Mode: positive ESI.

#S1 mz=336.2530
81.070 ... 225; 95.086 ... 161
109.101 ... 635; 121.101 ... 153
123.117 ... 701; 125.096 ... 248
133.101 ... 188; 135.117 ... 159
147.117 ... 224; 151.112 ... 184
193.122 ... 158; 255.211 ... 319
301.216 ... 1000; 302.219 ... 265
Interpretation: Composition C20H34NO3+; not identified further. Eluted at 9.3 min.
Annotated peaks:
- m/z 301.216 C20H29O2+
- m/z 255.211 C19H27+
- m/z 193.122 C12H17O2+
- m/z 151.112 C10H15O+
- m/z 147.117 C11H15+
- m/z 135.117 C10H15+
- m/z 133.101 C10H13+
- m/z 125.096 C8H13O+
- m/z 123.117 C9H15+
- m/z 121.101 C9H13+
- m/z 109.101 C8H13+
- m/z 95.086 C7H11+
- m/z 81.070 C6H9+

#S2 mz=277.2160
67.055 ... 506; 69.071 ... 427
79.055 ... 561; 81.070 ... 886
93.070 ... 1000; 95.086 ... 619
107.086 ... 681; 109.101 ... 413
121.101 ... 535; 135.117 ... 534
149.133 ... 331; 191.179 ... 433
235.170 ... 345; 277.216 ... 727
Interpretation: Composition C18H29O2+; not identified further. Eluted at 9.3 min.
Annotated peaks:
- m/z 277.216 C18H29O2+ (precursor)
- m/z 235.170 C15H23O2+
- m/z 191.179 C14H23+
- m/z 149.133 C11H17+
- m/z 135.117 C10H15+
- m/z 121.101 C9H13+
- m/z 109.101 C8H13+
- m/z 107.086 C8H11+
- m/z 95.086 C7H11+
- m/z 93.070 C7H9+
- m/z 81.070 C6H9+
- m/z 79.055 C6H7+
- m/z 69.071 C5H9+
- m/z 67.055 C5H7+

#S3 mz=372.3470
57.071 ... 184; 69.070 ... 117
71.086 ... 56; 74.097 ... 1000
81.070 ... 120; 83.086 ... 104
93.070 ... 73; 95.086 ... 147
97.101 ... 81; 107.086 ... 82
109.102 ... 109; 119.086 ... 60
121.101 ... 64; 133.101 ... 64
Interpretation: Composition C22H46NO3+; not identified further. Eluted at 9.4 min.
Annotated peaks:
- m/z 133.101 C10H13+
- m/z 121.101 C9H13+
- m/z 119.086 C9H11+
- m/z 109.102 C8H13+
- m/z 107.086 C8H11+
- m/z 97.101 C7H13+
- m/z 95.086 C7H11+
- m/z 93.070 C7H9+
- m/z 83.086 C6H11+
- m/z 81.070 C6H9+
- m/z 74.097 C4H12N+
- m/z 71.086 C5H11+
- m/z 69.070 C5H9+
- m/z 57.071 C4H9+

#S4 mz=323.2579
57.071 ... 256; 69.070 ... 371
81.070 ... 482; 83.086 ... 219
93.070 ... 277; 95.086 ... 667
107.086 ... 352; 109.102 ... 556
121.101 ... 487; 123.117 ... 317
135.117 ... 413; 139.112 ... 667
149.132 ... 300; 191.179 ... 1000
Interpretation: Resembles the [M+H]+ spectrum of FA 18:2;O (m/z 297.2424); the precursor differs by +C2H2. 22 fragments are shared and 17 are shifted. So [M+H]+ of C20H34O3. Suggests C2H2 more (two carbons and a double bond). The link is tentative. Eluted at 9.4 min.
Annotated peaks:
- m/z 149.132 C11H17+
- m/z 139.112 C9H15O+
- m/z 135.117 C10H15+
- m/z 123.117 C9H15+
- m/z 121.101 C9H13+
- m/z 109.102 C8H13+
- m/z 107.086 C8H11+
- m/z 95.086 C7H11+
- m/z 93.070 C7H9+
- m/z 83.086 C6H11+
- m/z 81.070 C6H9+
- m/z 69.070 C5H9+
- m/z 57.071 C4H9+

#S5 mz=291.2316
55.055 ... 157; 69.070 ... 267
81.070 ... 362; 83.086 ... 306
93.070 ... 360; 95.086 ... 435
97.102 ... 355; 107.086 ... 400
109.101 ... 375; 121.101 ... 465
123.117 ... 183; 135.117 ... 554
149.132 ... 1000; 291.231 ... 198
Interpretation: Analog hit: FA 18:3;O | [M+H-H2O]+ | delta +14.0157 | +CH2. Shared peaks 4, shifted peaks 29. Ion formula C19H31O2+. Likely change: one more CH2 (methylated form or homolog). The formula is firmer than the structure. Eluted at 9.4 min.
Annotated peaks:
- m/z 291.231 C19H31O2+ (precursor)
- m/z 149.132 C11H17+
- m/z 135.117 C10H15+
- m/z 123.117 C9H15+
- m/z 121.101 C9H13+
- m/z 109.101 C8H13+
- m/z 107.086 C8H11+
- m/z 97.102 C7H13+
- m/z 95.086 C7H11+
- m/z 93.070 C7H9+
- m/z 83.086 C6H11+
- m/z 81.070 C6H9+
- m/z 69.070 C5H9+
- m/z 55.055 C4H7+

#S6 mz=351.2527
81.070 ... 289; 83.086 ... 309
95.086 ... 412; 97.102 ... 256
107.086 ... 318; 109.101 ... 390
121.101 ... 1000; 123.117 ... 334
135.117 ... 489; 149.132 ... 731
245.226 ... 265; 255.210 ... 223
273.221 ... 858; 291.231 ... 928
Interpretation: C21H35O4+; most likely C21H34O4 as [M+H]+. No structure assigned. Class: Prenol lipids. Eluted at 9.4 min.
Annotated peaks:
- m/z 291.231 C19H31O2+
- m/z 273.221 C19H29O+
- m/z 255.210 C19H27+
- m/z 245.226 C18H29+
- m/z 149.132 C11H17+
- m/z 135.117 C10H15+
- m/z 123.117 C9H15+
- m/z 121.101 C9H13+
- m/z 109.101 C8H13+
- m/z 107.086 C8H11+
- m/z 97.102 C7H13+
- m/z 95.086 C7H11+
- m/z 83.086 C6H11+
- m/z 81.070 C6H9+

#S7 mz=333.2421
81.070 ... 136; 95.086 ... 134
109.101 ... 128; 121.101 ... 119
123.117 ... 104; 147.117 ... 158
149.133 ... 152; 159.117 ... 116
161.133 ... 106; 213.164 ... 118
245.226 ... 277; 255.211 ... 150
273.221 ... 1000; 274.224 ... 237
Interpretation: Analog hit: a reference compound | COC(=O)C1(C)CCCC2(C)C3CCC4CC3(CCC12)CC4C(=O)O | [M+H-H2O]+ | delta +2.0157 | +H2. (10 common, 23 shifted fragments) That gives C21H33O3+. Likely change: two more hydrogens (a reduced form). Treat the relationship as a lead only. Eluted at 9.5 min.
Annotated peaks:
- m/z 273.221 C19H29O+
- m/z 255.211 C19H27+
- m/z 245.226 C18H29+
- m/z 213.164 C16H21+
- m/z 161.133 C12H17+
- m/z 159.117 C12H15+
- m/z 149.133 C11H17+
- m/z 147.117 C11H15+
- m/z 123.117 C9H15+
- m/z 121.101 C9H13+
- m/z 109.101 C8H13+
- m/z 95.086 C7H11+
- m/z 81.070 C6H9+

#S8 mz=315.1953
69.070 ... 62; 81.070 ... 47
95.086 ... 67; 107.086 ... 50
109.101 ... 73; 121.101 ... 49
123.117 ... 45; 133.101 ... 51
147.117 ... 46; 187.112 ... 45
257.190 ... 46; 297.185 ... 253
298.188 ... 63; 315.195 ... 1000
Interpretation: Composition C20H27O3+; not identified further. Eluted at 9.5 min.
Annotated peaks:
- m/z 315.195 C20H27O3+ (precursor)
- m/z 297.185 C20H25O2+
- m/z 257.190 C18H25O+
- m/z 187.112 C13H15O+
- m/z 147.117 C11H15+
- m/z 133.101 C10H13+
- m/z 123.117 C9H15+
- m/z 121.101 C9H13+
- m/z 109.101 C8H13+
- m/z 107.086 C8H11+
- m/z 95.086 C7H11+
- m/z 81.070 C6H9+
- m/z 69.070 C5H9+

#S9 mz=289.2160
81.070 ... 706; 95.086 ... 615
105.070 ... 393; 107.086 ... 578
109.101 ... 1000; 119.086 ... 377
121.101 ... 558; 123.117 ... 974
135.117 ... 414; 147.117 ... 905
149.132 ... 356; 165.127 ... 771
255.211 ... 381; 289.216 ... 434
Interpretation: Composition C19H29O2+; not identified further. Eluted at 9.5 min.
Annotated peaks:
- m/z 289.216 C19H29O2+ (precursor)
- m/z 165.127 C11H17O+
- m/z 149.132 C11H17+
- m/z 147.117 C11H15+
- m/z 135.117 C10H15+
- m/z 123.117 C9H15+
- m/z 121.101 C9H13+
- m/z 119.086 C9H11+
- m/z 109.101 C8H13+
- m/z 107.086 C8H11+
- m/z 105.070 C8H9+
- m/z 95.086 C7H11+
- m/z 81.070 C6H9+

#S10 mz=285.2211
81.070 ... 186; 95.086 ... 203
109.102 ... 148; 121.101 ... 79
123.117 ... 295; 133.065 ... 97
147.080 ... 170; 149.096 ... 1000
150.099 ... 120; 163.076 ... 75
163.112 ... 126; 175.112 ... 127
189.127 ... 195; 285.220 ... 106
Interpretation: Composition C20H29O+; not identified further. Eluted at 9.5 min.
Annotated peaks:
- m/z 285.220 C20H29O+ (precursor)
- m/z 189.127 C13H17O+
- m/z 175.112 C12H15O+
- m/z 163.112 C11H15O+
- m/z 149.096 C10H13O+
- m/z 147.080 C10H11O+
- m/z 133.065 C9H9O+
- m/z 123.117 C9H15+
- m/z 121.101 C9H13+
- m/z 109.102 C8H13+
- m/z 95.086 C7H11+
- m/z 81.070 C6H9+

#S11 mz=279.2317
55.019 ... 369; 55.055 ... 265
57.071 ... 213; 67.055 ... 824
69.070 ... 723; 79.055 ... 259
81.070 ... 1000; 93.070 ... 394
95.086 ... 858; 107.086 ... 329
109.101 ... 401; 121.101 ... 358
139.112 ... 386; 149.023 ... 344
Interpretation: Composition C18H31O2+; not identified further. Class: Fatty Acyls. Eluted at 9.5 min.
Annotated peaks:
- m/z 139.112 C9H15O+
- m/z 121.101 C9H13+
- m/z 109.101 C8H13+
- m/z 107.086 C8H11+
- m/z 95.086 C7H11+
- m/z 93.070 C7H9+
- m/z 81.070 C6H9+
- m/z 79.055 C6H7+
- m/z 69.070 C5H9+
- m/z 67.055 C5H7+
- m/z 57.071 C4H9+
- m/z 55.055 C4H7+
- m/z 55.019 C3H3O+

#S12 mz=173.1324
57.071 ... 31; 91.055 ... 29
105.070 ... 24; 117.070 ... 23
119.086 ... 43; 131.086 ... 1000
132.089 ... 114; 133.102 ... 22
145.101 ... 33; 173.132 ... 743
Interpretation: Composition C13H17+; not identified further. Eluted at 9.5 min.
Annotated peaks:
- m/z 173.132 C13H17+ (precursor)
- m/z 131.086 C10H11+
- m/z 119.086 C9H11+

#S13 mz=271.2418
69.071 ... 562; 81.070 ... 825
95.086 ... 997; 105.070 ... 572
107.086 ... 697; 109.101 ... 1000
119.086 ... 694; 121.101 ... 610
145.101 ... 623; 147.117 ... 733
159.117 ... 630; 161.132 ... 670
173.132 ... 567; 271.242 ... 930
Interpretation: Composition C20H31+; not identified further. Eluted at 9.6 min.
Annotated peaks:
- m/z 271.242 C20H31+ (precursor)
- m/z 173.132 C13H17+
- m/z 161.132 C12H17+
- m/z 159.117 C12H15+
- m/z 147.117 C11H15+
- m/z 145.101 C11H13+
- m/z 121.101 C9H13+
- m/z 119.086 C9H11+
- m/z 109.101 C8H13+
- m/z 107.086 C8H11+
- m/z 105.070 C8H9+
- m/z 95.086 C7H11+
- m/z 81.070 C6H9+
- m/z 69.071 C5H9+

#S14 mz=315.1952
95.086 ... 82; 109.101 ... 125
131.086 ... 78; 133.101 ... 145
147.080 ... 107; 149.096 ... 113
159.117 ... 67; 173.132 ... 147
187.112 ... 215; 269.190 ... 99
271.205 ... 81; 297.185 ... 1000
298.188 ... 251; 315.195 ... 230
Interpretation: Composition C20H27O3+; not identified further. Eluted at 9.6 min.
Annotated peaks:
- m/z 315.195 C20H27O3+ (precursor)
- m/z 297.185 C20H25O2+
- m/z 269.190 C19H25O+
- m/z 187.112 C13H15O+
- m/z 173.132 C13H17+
- m/z 159.117 C12H15+
- m/z 149.096 C10H13O+
- m/z 147.080 C10H11O+
- m/z 133.101 C10H13+
- m/z 131.086 C10H11+
- m/z 109.101 C8H13+
- m/z 95.086 C7H11+

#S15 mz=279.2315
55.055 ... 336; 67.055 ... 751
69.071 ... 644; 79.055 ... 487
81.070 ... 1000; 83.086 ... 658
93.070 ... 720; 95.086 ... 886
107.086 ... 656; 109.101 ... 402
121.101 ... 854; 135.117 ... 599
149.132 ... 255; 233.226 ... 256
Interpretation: Composition C18H31O2+; not identified further. Class: Fatty Acyls. Eluted at 9.6 min.
Annotated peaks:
- m/z 233.226 C17H29+
- m/z 149.132 C11H17+
- m/z 135.117 C10H15+
- m/z 121.101 C9H13+
- m/z 109.101 C8H13+
- m/z 107.086 C8H11+
- m/z 95.086 C7H11+
- m/z 93.070 C7H9+
- m/z 83.086 C6H11+
- m/z 81.070 C6H9+
- m/z 79.055 C6H7+
- m/z 69.071 C5H9+
- m/z 67.055 C5H7+
- m/z 55.055 C4H7+

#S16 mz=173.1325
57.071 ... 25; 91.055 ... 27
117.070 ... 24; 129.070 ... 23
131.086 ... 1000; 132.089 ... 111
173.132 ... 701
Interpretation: Tentative composition C13H17+. Eluted at 9.6 min.
Annotated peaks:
- m/z 173.132 C13H17+ (precursor)
- m/z 131.086 C10H11+

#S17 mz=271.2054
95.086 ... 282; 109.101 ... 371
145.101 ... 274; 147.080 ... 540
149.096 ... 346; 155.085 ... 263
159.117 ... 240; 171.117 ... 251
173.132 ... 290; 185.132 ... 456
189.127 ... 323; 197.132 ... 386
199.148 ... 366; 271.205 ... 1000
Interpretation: Composition C19H27O+; not identified further. Eluted at 9.7 min.
Annotated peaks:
- m/z 271.205 C19H27O+ (precursor)
- m/z 199.148 C15H19+
- m/z 197.132 C15H17+
- m/z 189.127 C13H17O+
- m/z 185.132 C14H17+
- m/z 173.132 C13H17+
- m/z 171.117 C13H15+
- m/z 159.117 C12H15+
- m/z 155.085 C12H11+
- m/z 149.096 C10H13O+
- m/z 147.080 C10H11O+
- m/z 145.101 C11H13+
- m/z 109.101 C8H13+
- m/z 95.086 C7H11+

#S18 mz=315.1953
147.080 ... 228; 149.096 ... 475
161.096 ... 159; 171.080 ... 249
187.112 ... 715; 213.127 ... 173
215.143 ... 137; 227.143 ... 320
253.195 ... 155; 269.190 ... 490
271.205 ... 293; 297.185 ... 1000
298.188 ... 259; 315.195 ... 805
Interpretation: C20H27O3+; most likely C20H26O3 as [M+H]+. No structure assigned. Eluted at 9.7 min.
Ranked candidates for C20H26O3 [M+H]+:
- CC(C)c1ccc2c(c1)C(=O)CC1C(C)(C(=O)O)CCCC21C 0.29
- CC(C)c1ccc2c(c1)C(=O)CC1C(C)(C)CCCC21C(=O)O 0.05
- CC(C)c1ccc2c(c1)CC(=O)C1C(C)(C(=O)O)CCCC21C 0.04
- CC(C)C1=CC2=CCC3C(C)(C(=O)O)CCCC3(C)C2=CC1=O (in silico) 0.03
- none of these 0.59
Annotated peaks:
- m/z 315.195 C20H27O3+ (precursor)
- m/z 297.185 C20H25O2+
- m/z 269.190 C19H25O+
- m/z 253.195 C19H25+
- m/z 227.143 C16H19O+
- m/z 215.143 C15H19O+
- m/z 213.127 C15H17O+
- m/z 187.112 C13H15O+
- m/z 171.080 C12H11O+
- m/z 161.096 C11H13O+
- m/z 149.096 C10H13O+
- m/z 147.080 C10H11O+

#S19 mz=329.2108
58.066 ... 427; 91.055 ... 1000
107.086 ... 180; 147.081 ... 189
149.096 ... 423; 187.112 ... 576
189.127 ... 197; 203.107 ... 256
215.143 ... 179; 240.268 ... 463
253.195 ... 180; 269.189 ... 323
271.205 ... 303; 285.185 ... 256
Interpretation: Composition C21H29O3+; not identified further. Eluted at 9.7 min.
Annotated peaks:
- m/z 285.185 C19H25O2+
- m/z 253.195 C19H25+
- m/z 215.143 C15H19O+
- m/z 203.107 C13H15O2+
- m/z 189.127 C13H17O+
- m/z 187.112 C13H15O+
- m/z 149.096 C10H13O+
- m/z 147.081 C10H11O+
- m/z 107.086 C8H11+
- m/z 91.055 C7H7+

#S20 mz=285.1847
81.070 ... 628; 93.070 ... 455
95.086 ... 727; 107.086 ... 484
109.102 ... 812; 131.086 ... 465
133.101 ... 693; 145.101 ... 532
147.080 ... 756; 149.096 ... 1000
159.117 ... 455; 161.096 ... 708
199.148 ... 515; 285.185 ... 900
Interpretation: Composition C19H25O2+; not identified further. Eluted at 9.7 min.
Annotated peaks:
- m/z 285.185 C19H25O2+ (precursor)
- m/z 199.148 C15H19+
- m/z 161.096 C11H13O+
- m/z 159.117 C12H15+
- m/z 149.096 C10H13O+
- m/z 147.080 C10H11O+
- m/z 145.101 C11H13+
- m/z 133.101 C10H13+
- m/z 131.086 C10H11+
- m/z 109.102 C8H13+
- m/z 107.086 C8H11+
- m/z 95.086 C7H11+
- m/z 93.070 C7H9+
- m/z 81.070 C6H9+

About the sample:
Source given for the study: environmental samples
Acquired on: Q Exactive HF
Preparation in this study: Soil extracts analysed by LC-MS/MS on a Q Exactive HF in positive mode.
Method: positive mode LC-MS/MS, Q Exactive HF
Material: forest soil
Setting: forest
Dataset: Tuebingen Forest Soil Meta-Metabolome
